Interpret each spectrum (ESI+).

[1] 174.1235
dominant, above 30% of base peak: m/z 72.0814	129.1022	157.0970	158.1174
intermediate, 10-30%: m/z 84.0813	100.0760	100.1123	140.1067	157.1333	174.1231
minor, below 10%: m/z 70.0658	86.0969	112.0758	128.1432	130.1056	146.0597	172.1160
The ion is C7H16N3O2+. Elutes at 936 s. Collision energy 30.
Peak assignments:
174.1231 precursor
157.0970 C7H13N2O2+
129.1022 C6H13N2O+
112.0758 C6H10NO+
100.1123 C6H14N+
100.0760 C5H10NO+
86.0969 C5H12N+
84.0813 C5H10N+
72.0814 C4H10N+

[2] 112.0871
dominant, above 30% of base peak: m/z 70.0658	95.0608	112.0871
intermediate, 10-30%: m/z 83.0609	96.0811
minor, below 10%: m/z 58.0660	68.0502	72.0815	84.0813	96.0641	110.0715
The ion is C5H10N3+. Elutes at 982 s. Collision energy 30.
Peak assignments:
112.0871 precursor
95.0608 C5H7N2+
83.0609 C4H7N2+
72.0815 C4H10N+
70.0658 C4H8N+
58.0660 C3H8N+

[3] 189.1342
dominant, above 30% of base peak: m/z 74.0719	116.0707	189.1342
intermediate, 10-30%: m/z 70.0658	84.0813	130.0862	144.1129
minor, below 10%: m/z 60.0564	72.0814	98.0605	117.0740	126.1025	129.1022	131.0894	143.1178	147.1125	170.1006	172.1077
C7H16N4O2, [M+H]+: Targinine or an isomer (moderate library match). CNC(=N)NCCCC(N)C(=O)O. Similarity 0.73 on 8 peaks. Elutes at 944 s. Collision energy 30.
Peak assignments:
189.1342 precursor
172.1077 C7H14N3O2+
144.1129 C6H14N3O+
126.1025 C6H12N3+
116.0707 C5H10NO2+
72.0814 C4H10N+
70.0658 C4H8N+

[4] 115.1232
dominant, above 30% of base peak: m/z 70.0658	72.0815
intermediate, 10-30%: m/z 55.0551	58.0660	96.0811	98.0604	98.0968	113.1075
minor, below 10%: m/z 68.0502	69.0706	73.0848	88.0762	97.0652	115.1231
Ion C6H15N2+, likely [M+H]+ of C6H14N2; structure open. Elutes at 997 s. Collision energy 30.
Peak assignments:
115.1231 precursor
98.0968 C6H12N+
72.0815 C4H10N+
70.0658 C4H8N+
69.0706 C5H9+
58.0660 C3H8N+
55.0551 C4H7+

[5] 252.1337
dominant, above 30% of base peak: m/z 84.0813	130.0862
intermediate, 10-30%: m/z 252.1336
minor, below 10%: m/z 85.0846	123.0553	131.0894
Formula C12H17N3O3 ([M+H]+), rings plus double bonds: 6. No structure assigned. Elutes at 934 s. Collision energy 30.
Peak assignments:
252.1336 precursor
130.0862 C6H12NO2+
123.0553 C6H7N2O+
84.0813 C5H10N+

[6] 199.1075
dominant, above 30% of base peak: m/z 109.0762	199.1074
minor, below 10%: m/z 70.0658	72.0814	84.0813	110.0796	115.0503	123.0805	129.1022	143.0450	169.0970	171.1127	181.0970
The ion is C9H15N2O3+. Elutes at 966 s. Collision energy 30.
Peak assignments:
199.1074 precursor
181.0970 C9H13N2O2+
171.1127 C8H15N2O2+
143.0450 C5H7N2O3+
129.1022 C6H13N2O+
123.0805 C8H11O+
109.0762 C6H9N2+
84.0813 C5H10N+
70.0658 C4H8N+

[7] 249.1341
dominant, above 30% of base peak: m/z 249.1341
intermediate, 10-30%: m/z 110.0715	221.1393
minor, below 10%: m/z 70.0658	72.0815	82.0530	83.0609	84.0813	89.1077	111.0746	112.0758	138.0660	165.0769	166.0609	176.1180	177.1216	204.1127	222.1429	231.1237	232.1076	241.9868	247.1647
The ion is C12H17N4O2+. Elutes at 980 s. Collision energy 30.
Peak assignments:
249.1341 precursor
232.1076 C12H14N3O2+
231.1237 C12H15N4O+
204.1127 C11H14N3O+
176.1180 C10H14N3+
166.0609 C7H8N3O2+
165.0769 C7H9N4O+
138.0660 C6H8N3O+
110.0715 C5H8N3+
89.1077 C4H13N2+
84.0813 C5H10N+
83.0609 C4H7N2+
72.0815 C4H10N+
70.0658 C4H8N+

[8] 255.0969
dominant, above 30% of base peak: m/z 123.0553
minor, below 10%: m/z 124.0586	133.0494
C11H15N2O5, seen as [M]+. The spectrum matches Nicotinamide riboside, NC(=O)c1ccc[n+](C2OC(CO)C(O)C2O)c1 (MSI level 2). (Organic oxygen compounds > Organooxygen compounds). Elutes at 1010 s. Collision energy 30.
Peak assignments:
133.0494 C5H9O4+
123.0553 C6H7N2O+

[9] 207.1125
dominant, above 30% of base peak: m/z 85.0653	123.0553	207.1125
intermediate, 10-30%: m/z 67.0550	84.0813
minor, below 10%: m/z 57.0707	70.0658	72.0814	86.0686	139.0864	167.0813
The ion is C11H15N2O2+. Elutes at 943 s. Collision energy 30.
Peak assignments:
207.1125 precursor
167.0813 C8H11N2O2+
139.0864 C7H11N2O+
123.0553 C6H7N2O+
85.0653 C5H9O+
84.0813 C5H10N+
70.0658 C4H8N+
67.0550 C5H7+
57.0707 C4H9+

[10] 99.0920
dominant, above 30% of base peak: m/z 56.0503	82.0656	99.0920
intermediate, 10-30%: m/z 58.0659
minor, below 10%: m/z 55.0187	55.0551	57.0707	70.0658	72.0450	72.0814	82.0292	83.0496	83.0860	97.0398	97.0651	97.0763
The ion is C5H11N2+. Elutes at 958 s. Collision energy 30.
Peak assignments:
99.0920 precursor
82.0656 C5H8N+
72.0814 C4H10N+
70.0658 C4H8N+
58.0659 C3H8N+
57.0707 C4H9+
56.0503 C3H6N+
55.0551 C4H7+

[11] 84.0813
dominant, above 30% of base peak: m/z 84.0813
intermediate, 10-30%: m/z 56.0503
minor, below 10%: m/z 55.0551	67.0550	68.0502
The ion is C5H10N+. Elutes at 984 s. Collision energy 30.
Chance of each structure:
Prolinol, OCC1CCCN1 as [M+H-H2O]+ (0.15)
piperidin-3-ol, OC1CCCNC1 as [M+H-H2O]+ (0.10)
Tetrahydropyridine, C1=CNCCC1 as [M+H]+ (0.05)
other (0.70)
Peak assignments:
84.0813 precursor
68.0502 C4H6N+
67.0550 C5H7+
56.0503 C3H6N+
55.0551 C4H7+

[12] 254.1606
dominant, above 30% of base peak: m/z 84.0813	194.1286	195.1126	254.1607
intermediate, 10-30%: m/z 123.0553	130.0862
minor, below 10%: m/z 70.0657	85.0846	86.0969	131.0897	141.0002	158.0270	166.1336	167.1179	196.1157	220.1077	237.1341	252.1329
Ion C11H20N5O2+, likely [M+H]+ of C11H19N5O2; structure open. Elutes at 969 s. Collision energy 30.
Peak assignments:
254.1607 precursor
237.1341 C11H17N4O2+
195.1126 C10H15N2O2+
194.1286 C10H16N3O+
167.1179 C9H15N2O+
166.1336 C9H16N3+
130.0862 C6H12NO2+
123.0553 C6H7N2O+
86.0969 C5H12N+
84.0813 C5H10N+
70.0657 C4H8N+

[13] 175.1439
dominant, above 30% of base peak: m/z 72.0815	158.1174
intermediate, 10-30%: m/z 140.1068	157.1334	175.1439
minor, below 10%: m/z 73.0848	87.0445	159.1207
Ion C8H19N2O2+, likely [M+H]+ of C8H18N2O2; structure open. Elutes at 956 s. Collision energy 30.
Chance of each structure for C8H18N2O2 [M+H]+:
4-(4-aminobutylamino)butanoic acid, NCCCCNCCCC(=O)O (in silico) (0.10)
CC(O)CC(=O)NCCCCN (in silico) (0.03)
other (0.87)
Peak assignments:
175.1439 precursor
158.1174 C8H16NO2+
157.1334 C8H17N2O+
140.1068 C8H14NO+
72.0815 C4H10N+

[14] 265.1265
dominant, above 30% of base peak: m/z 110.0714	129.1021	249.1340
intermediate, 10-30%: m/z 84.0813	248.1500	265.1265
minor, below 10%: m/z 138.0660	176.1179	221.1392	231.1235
The ion is C10H18N4NaO3+. Class: Carboxylic acids and derivatives. Another ion of the same compound would help confirm this. Elutes at 936 s. Collision energy 30.
Peak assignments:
265.1265 precursor
138.0660 C6H8N3O+
129.1021 C6H13N2O+
110.0714 C5H8N3+
84.0813 C5H10N+

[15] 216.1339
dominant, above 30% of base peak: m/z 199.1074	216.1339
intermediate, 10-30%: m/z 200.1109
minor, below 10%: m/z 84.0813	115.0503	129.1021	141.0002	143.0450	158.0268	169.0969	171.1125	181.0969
The ion is C9H18N3O3+. Class: Carboxylic acids and derivatives. Elutes at 958 s. Collision energy 30.
Peak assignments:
216.1339 precursor
199.1074 C9H15N2O3+
181.0969 C9H13N2O2+
171.1125 C8H15N2O2+
169.0969 C8H13N2O2+
143.0450 C5H7N2O3+
129.1021 C6H13N2O+
115.0503 C4H7N2O2+
84.0813 C5H10N+

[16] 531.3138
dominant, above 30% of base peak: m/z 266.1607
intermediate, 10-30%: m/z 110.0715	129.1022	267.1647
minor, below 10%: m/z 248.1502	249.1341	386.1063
The ion is C24H39N10O4+. Class: Carboxylic acids and derivatives. Another ion of the same compound would help confirm this. Elutes at 986 s. Collision energy 30.
Peak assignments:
266.1607 C12H20N5O2+
249.1341 C12H17N4O2+
248.1502 C12H18N5O+
129.1022 C6H13N2O+
110.0715 C5H8N3+

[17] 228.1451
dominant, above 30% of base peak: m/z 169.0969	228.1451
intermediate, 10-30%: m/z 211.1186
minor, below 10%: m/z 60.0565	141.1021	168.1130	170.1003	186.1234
Ion C9H18N5O2+, likely [M+H]+ of C9H17N5O2; structure open. Class: Carboxylic acids and derivatives. Elutes at 993 s. Collision energy 30.
Peak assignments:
228.1451 precursor
211.1186 C9H15N4O2+
169.0969 C8H13N2O2+
168.1130 C8H14N3O+
141.1021 C7H13N2O+

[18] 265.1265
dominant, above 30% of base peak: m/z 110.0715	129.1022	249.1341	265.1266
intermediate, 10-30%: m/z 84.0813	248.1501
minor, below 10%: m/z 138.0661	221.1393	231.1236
The ion is C10H18N4NaO3+. Another ion of the same compound would help confirm this. Elutes at 959 s. Collision energy 30.
Peak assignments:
265.1266 precursor
138.0661 C6H8N3O+
129.1022 C6H13N2O+
110.0715 C5H8N3+
84.0813 C5H10N+

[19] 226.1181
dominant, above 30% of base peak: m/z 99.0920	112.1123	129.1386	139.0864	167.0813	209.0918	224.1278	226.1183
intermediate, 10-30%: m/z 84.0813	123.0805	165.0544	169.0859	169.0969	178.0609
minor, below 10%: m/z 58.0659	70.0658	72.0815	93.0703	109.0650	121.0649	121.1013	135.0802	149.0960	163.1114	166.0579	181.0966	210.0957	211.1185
Best ion formula, uncertain: C10H16N3O3+. Elutes at 957 s. Collision energy 30.
Peak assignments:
226.1183 precursor
209.0918 C10H13N2O3+
181.0966 C9H13N2O2+
178.0609 C8H8N3O2+
169.0969 C8H13N2O2+
167.0813 C8H11N2O2+
165.0544 C9H9O3+
139.0864 C7H11N2O+
135.0802 C9H11O+
123.0805 C8H11O+
121.1013 C9H13+
121.0649 C8H9O+
112.1123 C7H14N+
109.0650 C7H9O+
99.0920 C5H11N2+
93.0703 C7H9+
84.0813 C5H10N+
72.0815 C4H10N+
70.0658 C4H8N+
58.0659 C3H8N+

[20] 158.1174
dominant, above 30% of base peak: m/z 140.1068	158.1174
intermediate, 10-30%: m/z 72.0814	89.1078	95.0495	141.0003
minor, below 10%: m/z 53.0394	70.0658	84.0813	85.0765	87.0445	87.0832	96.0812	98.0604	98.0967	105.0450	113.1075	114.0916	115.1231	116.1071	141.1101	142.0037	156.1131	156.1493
The ion is C8H16NO2+. Elutes at 954 s. Collision energy 30.
Peak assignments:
158.1174 precursor
140.1068 C8H14NO+
116.1071 C6H14NO+
98.0967 C6H12N+
98.0604 C5H8NO+
95.0495 C6H7O+
87.0445 C4H7O2+
84.0813 C5H10N+
72.0814 C4H10N+
70.0658 C4H8N+
53.0394 C4H5+

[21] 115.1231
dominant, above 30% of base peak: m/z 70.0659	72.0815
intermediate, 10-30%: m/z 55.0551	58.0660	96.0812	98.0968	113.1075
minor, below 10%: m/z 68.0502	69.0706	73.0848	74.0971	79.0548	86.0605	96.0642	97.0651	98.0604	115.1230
The ion is C6H15N2+. Elutes at 965 s. Collision energy 30.
Peak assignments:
115.1230 precursor
98.0968 C6H12N+
74.0971 C4H12N+
72.0815 C4H10N+
70.0659 C4H8N+
69.0706 C5H9+
58.0660 C3H8N+
55.0551 C4H7+

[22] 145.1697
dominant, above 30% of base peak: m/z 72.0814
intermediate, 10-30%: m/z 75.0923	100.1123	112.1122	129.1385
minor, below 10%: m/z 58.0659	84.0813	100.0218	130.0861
The ion is C8H21N2+. Class: Organonitrogen compounds. Elutes at 1010 s. Collision energy 30.
Peak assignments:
129.1385 C7H17N2+
100.1123 C6H14N+
75.0923 C3H11N2+
72.0814 C4H10N+
58.0659 C3H8N+

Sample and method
Organism or sample type: Mus musculus gut microbiota
Instrument: Thermo Q Exactive Orbitrap
Material: culture medium of fecal microbiota
Time: 24 h
Dose: 4 g/L
Method: HILIC positive mode
Treatment: 13C-cellulose
Sample metadata: matrix: Media
Data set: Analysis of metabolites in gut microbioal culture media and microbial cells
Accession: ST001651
